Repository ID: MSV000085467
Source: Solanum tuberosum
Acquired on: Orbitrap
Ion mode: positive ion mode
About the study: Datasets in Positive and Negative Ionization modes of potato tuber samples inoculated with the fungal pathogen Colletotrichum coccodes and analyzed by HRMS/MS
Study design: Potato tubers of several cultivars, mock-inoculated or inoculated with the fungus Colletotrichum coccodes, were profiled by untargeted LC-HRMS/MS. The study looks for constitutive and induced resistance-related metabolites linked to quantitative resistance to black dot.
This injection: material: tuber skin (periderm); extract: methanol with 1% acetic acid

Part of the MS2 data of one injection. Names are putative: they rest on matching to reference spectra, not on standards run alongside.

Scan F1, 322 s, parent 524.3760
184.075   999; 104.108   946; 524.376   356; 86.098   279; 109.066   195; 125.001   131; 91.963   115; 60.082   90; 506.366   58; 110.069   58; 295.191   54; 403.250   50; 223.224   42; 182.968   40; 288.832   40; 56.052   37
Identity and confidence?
Lipid LPC 18:0 (C26H55NO7P, [M]+), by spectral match. Branching and the place of the chain on the backbone are not determined. Class: lysophosphatidylcholine.
Fragment ions: m/z 60.082 C3H10N+ | m/z 86.098 C5H12N+ | m/z 104.108 C5H14NO+ | m/z 125.001 C2H6O4P+ | m/z 524.376 C26H55NO7P+ (precursor)

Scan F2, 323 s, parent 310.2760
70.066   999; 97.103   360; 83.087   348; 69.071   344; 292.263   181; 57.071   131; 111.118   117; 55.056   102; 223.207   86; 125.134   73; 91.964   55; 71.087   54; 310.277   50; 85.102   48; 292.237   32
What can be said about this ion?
Best ion formula, uncertain: C19H36NO2+.
Fragment ions: m/z 55.056 C4H7+ | m/z 57.071 C4H9+ | m/z 69.071 C5H9+ | m/z 70.066 C4H8N+ | m/z 71.087 C5H11+ | m/z 83.087 C6H11+ | m/z 85.102 C6H13+ | m/z 97.103 C7H13+ | m/z 111.118 C8H15+ | m/z 125.134 C9H17+ | m/z 223.207 C15H27O+ (loss of C4H9NO) | m/z 292.263 C19H34NO+ (loss of H2O) | m/z 310.277 C19H36NO2+ (precursor)

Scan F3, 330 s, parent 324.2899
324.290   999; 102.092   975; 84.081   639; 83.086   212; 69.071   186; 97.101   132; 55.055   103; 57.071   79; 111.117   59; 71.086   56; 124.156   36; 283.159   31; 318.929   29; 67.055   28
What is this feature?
Best ion formula, uncertain: C20H38NO2+.
Fragment ions: m/z 55.055 C4H7+ | m/z 57.071 C4H9+ | m/z 69.071 C5H9+ | m/z 71.086 C5H11+ | m/z 83.086 C6H11+ | m/z 84.081 C5H10N+ | m/z 97.101 C7H13+ | m/z 102.092 C5H12NO+ | m/z 111.117 C8H15+ | m/z 324.290 C20H38NO2+ (precursor)

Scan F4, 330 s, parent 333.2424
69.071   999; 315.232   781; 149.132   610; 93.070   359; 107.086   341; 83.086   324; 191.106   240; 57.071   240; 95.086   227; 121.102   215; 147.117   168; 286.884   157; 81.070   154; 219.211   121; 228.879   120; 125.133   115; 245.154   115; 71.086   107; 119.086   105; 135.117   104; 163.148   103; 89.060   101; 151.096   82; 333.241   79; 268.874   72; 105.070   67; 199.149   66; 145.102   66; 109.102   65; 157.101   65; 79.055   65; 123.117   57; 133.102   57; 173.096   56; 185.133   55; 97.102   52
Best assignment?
C21H33O3+; most likely C21H32O3 as [M+H]+. No structure assigned. Likely class: Prenol lipids.
Fragment ions: m/z 57.071 C4H9+ | m/z 69.071 C5H9+ | m/z 71.086 C5H11+ | m/z 79.055 C6H7+ | m/z 81.070 C6H9+ | m/z 83.086 C6H11+ | m/z 93.070 C7H9+ | m/z 95.086 C7H11+ | m/z 97.102 C7H13+ | m/z 105.070 C8H9+ | m/z 107.086 C8H11+ | m/z 109.102 C8H13+ | m/z 119.086 C9H11+ | m/z 121.102 C9H13+ | m/z 123.117 C9H15+ | m/z 125.133 C9H17+ | m/z 133.102 C10H13+ | m/z 135.117 C10H15+ | m/z 145.102 C11H13+ | m/z 147.117 C11H15+ | m/z 149.132 C11H17+ | m/z 157.101 C12H13+ | m/z 163.148 C12H19+ | m/z 173.096 C12H13O+ | m/z 185.133 C14H17+ | m/z 191.106 C12H15O2+ | m/z 199.149 C15H19+ | m/z 219.211 C16H27+ | m/z 245.154 C16H21O2+ (loss of C5H12O) | m/z 315.232 C21H31O2+ (loss of H2O) | m/z 333.241 C21H33O3+ (precursor)
Structure candidates for C21H32O3 [M+H]+, most likely first: Demethylincisterol A3, CC(C)C(C)C=CC(C)C1CCC2C3=CC(=O)OC3(O)CCC21C, p=0.33 | Camphosterol A, CC(C=CC(C)C1CCC2C3=CC(=O)OC3CCC21C)C(C)CO, p=0.12 | Fusariumin C, CCC(C)C(C)C=CC(C)C1CCC2=C(C(=O)O)C(=O)CCC21C, p=0.05 | Fusosteride A, CC(C)C(C)C=CC(C)C1CCC2=C(CC(=O)O)C(=O)CCC21C, p=0.05 | not listed, p=0.45

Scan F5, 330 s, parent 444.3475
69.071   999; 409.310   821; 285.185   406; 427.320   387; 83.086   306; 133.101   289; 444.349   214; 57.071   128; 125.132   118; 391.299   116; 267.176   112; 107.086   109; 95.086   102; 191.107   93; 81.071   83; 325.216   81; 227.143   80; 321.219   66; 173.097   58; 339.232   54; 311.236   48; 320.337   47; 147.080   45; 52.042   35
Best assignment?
The ion is C28H46NO3+.
Fragment ions: m/z 57.071 C4H9+ | m/z 69.071 C5H9+ | m/z 81.071 C6H9+ | m/z 83.086 C6H11+ | m/z 95.086 C7H11+ | m/z 107.086 C8H11+ | m/z 125.132 C9H17+ | m/z 133.101 C10H13+ | m/z 173.097 C12H13O+ | m/z 191.107 C12H15O2+ | m/z 227.143 C16H19O+ | m/z 285.185 C19H25O2+ | m/z 311.236 C22H31O+ | m/z 391.299 C28H39O+ (loss of 2 H2O + NH3) | m/z 409.310 C28H41O2+ (loss of H2O + NH3) | m/z 427.320 C28H43O3+ (loss of NH3) | m/z 444.349 C28H46NO3+ (precursor)

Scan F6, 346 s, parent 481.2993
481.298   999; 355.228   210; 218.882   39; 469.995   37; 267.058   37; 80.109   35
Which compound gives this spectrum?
Unknown.

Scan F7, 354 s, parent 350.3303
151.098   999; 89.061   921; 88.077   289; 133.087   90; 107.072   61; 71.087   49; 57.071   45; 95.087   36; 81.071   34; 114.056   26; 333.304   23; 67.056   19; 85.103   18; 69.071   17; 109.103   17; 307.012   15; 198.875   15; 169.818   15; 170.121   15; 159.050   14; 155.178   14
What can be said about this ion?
The ion is C19H44NO4+. Likely class: Organooxygen compounds.
Fragment ions: m/z 107.072 C4H11O3+ | m/z 151.098 C6H15O4+

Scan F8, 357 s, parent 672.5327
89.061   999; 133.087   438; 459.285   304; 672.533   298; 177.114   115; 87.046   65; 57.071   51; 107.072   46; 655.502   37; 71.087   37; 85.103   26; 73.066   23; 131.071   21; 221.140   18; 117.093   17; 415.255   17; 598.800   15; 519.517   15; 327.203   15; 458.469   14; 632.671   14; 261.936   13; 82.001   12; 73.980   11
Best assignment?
Unknown.
